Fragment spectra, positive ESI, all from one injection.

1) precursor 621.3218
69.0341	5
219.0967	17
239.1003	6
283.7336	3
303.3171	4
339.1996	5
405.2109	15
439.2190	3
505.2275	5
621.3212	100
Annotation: Ion C27H46N6NaO9+, likely [M+Na]+ of C27H46N6O9; structure open. Another ion of the same compound would help confirm this. Confidence 0.92. It comes off at 2.5 min.

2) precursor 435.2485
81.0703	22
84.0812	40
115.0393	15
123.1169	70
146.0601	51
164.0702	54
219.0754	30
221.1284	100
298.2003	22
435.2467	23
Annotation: Main product ions: 221.1284 C12H17N2O2+, 164.0702 C9H10NO2+, 123.1169 C9H15+. Ion C23H35N2O6+, likely [M+H]+ of C23H34N2O6; structure open. Likely class: Benzene and substituted derivatives. Confidence 0.97. It comes off at 2.6 min.

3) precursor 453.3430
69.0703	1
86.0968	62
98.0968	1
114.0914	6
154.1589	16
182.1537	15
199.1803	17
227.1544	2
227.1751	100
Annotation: Assigned ions: 227.1751 C12H23N2O2+, 199.1803 C11H23N2O+, 154.1589 C10H20N+, 86.0968 C5H12N+. Composition C24H45N4O4+; not identified further. Confidence 0.99. It comes off at 2.7 min.

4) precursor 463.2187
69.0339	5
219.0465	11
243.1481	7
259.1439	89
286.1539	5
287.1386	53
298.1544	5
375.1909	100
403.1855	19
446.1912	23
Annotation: Composition C22H31N4O7+; not identified further. Confidence 0.93. It comes off at 3.0 min.

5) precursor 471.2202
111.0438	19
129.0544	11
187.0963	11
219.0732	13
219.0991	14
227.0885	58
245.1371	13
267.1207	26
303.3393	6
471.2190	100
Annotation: Ion C21H36NaO10+, likely [M+Na]+ of C21H36O10; structure open. Confidence 0.96. It comes off at 3.5 min.

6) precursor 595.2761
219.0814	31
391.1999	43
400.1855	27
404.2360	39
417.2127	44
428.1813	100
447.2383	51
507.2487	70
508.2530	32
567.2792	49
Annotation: No confident match or formula. It comes off at 4.0 min.

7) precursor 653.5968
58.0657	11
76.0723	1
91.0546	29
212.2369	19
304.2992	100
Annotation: Not annotated. It comes off at 4.5 min.

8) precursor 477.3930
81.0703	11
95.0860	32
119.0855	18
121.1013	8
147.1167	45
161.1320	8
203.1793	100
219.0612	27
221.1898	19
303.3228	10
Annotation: Assigned ions: 203.1793 C15H23+, 147.1167 C11H15+. Composition C30H53O4+; not identified further. Confidence 0.94. It comes off at 4.6 min.

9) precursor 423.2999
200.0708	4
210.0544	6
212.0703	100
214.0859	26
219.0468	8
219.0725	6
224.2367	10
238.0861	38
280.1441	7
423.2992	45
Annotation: No annotation. It comes off at 4.8 min.

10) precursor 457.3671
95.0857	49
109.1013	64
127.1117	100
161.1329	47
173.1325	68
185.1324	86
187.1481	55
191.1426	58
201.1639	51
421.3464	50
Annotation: Composition C30H49O3+; not identified further. Confidence 1.00. It comes off at 5.0 min.

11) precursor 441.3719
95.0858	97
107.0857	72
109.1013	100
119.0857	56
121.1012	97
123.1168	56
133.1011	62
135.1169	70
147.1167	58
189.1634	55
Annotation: Composition C30H49O2+; not identified further. Likely class: Prenol lipids. Confidence 1.00. It comes off at 5.1 min.

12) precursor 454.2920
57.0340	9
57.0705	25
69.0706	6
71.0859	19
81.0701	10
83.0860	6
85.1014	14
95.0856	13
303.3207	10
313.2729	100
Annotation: lysophosphatidylethanolamine; LPE 16:0; C21H44NO7P; [M+H]+. It comes off at 5.2 min.

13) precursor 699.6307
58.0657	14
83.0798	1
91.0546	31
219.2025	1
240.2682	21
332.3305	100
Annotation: No annotation. It comes off at 5.3 min.

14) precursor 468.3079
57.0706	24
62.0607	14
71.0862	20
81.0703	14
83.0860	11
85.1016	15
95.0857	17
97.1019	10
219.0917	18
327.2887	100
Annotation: Peaks explained: 95.0857 C7H11+, 71.0862 C5H11+, 57.0706 C4H9+. Lipid: LPE 17:0 (C22H46NO7P, [M+H]+). The spectrum gives chain length, not branching or attachment site. It comes off at 5.4 min.

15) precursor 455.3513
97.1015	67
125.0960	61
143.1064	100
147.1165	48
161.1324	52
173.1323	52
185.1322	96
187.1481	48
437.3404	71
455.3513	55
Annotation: Composition C30H47O3+; not identified further. Confidence 1.00. It comes off at 5.4 min.

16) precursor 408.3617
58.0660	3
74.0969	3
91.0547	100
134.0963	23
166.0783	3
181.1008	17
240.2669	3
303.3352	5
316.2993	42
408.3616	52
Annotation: Fragments: 181.1008 C14H13+, 134.0963 C9H12N+, 91.0547 C7H7+. Ion C29H46N+, likely [M]+ of C29H46N; structure open. Likely class: Benzene and substituted derivatives. Confidence 0.95. It comes off at 5.5 min.
Candidates for C29H46N [M]+, with the chance of each: CCCCCCCCCCCCCC[N+](C)(Cc1ccccc1)Cc1ccccc1 (in silico) (0.17); something else (0.83)

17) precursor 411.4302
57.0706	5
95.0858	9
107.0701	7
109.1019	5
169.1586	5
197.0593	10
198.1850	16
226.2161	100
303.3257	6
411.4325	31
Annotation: Composition C26H55N2O+; not identified further. Likely class: Fatty Acyls. Confidence 0.98. It comes off at 5.5 min.

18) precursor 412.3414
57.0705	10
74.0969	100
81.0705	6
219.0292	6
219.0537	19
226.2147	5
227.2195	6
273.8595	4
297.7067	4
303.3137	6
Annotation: Composition C24H46NO4+; not identified further. Confidence 0.97. It comes off at 5.6 min.

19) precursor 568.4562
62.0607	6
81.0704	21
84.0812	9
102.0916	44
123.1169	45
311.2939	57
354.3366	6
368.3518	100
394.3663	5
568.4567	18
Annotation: Main product ions: 368.3518 C23H46NO2+, 123.1169 C9H15+, 102.0916 C5H12NO+, 81.0704 C6H9+. Ion C33H62NO6+, likely [M+H]+ of C33H61NO6; structure open. Likely class: Fatty Acyls. Confidence 0.97. It comes off at 5.6 min.
Candidates for C33H61NO6 [M+H]+, with the chance of each: CCCCCCCCCCCCCCCCCC(=O)OCCN1C(C)(C)CC(OC(=O)CCC(=O)O)CC1(C)C (in silico) (0.22); something else (0.78)

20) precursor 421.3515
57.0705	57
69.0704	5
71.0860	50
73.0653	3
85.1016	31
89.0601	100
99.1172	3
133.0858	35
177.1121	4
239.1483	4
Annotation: Main product ions: 239.1483 C10H23O6+, 85.1016 C6H13+, 71.0860 C5H11+, 69.0704 C5H9+, 57.0705 C4H9+. Ion C23H49O6+, likely [M+H]+ of C23H48O6; structure open. Likely class: Organooxygen compounds. Confidence 0.98. It comes off at 5.7 min.
Candidates for C23H48O6 [M+H]+, with the chance of each: 2-[2-[2-[2-(2-tridecoxyethoxy)ethoxy]ethoxy]ethoxy]ethanol, CCCCCCCCCCCCCOCCOCCOCCOCCOCCO (0.48); something else (0.52)

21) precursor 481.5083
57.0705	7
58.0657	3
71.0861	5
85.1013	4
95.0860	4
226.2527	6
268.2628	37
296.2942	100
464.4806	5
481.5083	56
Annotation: Ion C31H65N2O+, likely [M+H]+ of C31H64N2O; structure open. Confidence 0.91. It comes off at 5.8 min.

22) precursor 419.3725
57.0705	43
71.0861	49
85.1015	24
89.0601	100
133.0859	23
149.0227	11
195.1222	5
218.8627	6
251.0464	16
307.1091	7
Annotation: Ion C24H51O5+, likely [M+H]+ of C24H50O5; structure open. Likely class: Organooxygen compounds. Confidence 0.96. It comes off at 5.9 min.
Candidates for C24H50O5 [M+H]+, with the chance of each: 2-[2-[2-(2-hexadecoxyethoxy)ethoxy]ethoxy]ethanol, CCCCCCCCCCCCCCCCOCCOCCOCCOCCO (0.30); something else (0.70)

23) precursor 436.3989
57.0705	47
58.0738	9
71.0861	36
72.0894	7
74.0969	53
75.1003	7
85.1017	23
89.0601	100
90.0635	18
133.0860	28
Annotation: Composition C24H54NO5+; not identified further. Confidence 0.99. It comes off at 6.0 min.

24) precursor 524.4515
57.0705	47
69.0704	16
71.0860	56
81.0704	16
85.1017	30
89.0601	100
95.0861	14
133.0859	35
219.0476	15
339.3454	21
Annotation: Main product ions: 85.1017 C6H13+, 71.0860 C5H11+, 57.0705 C4H9+. Ion C28H62NO7+, likely [M+NH4]+ of C28H58O7; structure open. Likely class: Organooxygen compounds. Confidence 0.92. It comes off at 6.0 min.
Candidates for C28H58O7 [M+NH4]+, with the chance of each: CCCCCCCCCCCCCCCCOCCOCCOCCOCCOCCOCCO (0.60); something else (0.40)

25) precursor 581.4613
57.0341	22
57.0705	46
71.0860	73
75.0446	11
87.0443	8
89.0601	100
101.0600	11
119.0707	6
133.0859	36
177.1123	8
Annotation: Composition C31H65O9+; not identified further. Likely class: Organooxygen compounds. Confidence 1.00. It comes off at 6.0 min.

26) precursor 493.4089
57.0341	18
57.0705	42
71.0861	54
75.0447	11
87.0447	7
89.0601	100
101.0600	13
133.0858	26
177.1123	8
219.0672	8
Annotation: Composition C27H57O7+; not identified further. Likely class: Glycerolipids. Confidence 0.99. It comes off at 6.1 min.

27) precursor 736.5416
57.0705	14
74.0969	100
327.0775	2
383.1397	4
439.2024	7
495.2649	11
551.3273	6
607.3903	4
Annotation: No confident match or formula. It comes off at 6.1 min.

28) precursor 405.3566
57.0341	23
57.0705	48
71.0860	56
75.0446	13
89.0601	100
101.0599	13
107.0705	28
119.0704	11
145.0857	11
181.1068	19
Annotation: Fragments: 107.0705 C4H11O3+, 71.0860 C5H11+, 57.0705 C4H9+. Ion C23H49O5+, likely [M+H]+ of C23H48O5; structure open. Likely class: Glycerolipids. Confidence 0.99. It comes off at 6.1 min.

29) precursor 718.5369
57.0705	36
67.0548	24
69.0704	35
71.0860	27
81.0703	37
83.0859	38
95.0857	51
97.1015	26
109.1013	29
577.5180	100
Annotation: PE 34:1, C39H76NO8P, [M+H]+; phosphatidylethanolamine by its class-specific fragments. Only the total of carbons and double bonds is known. It comes off at 6.2 min.

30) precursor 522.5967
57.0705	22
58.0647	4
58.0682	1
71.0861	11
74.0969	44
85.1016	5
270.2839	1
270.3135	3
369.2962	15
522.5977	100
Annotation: Composition C36H76N+; not identified further. Likely class: Organonitrogen compounds. Confidence 1.00. It comes off at 6.3 min.

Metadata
Organism: Streptomyces sp.
Instrument: Q Exactive HF
Sample: method: high mass range acquisition
Title: Tuebingen Natural Product discover Class
MassIVE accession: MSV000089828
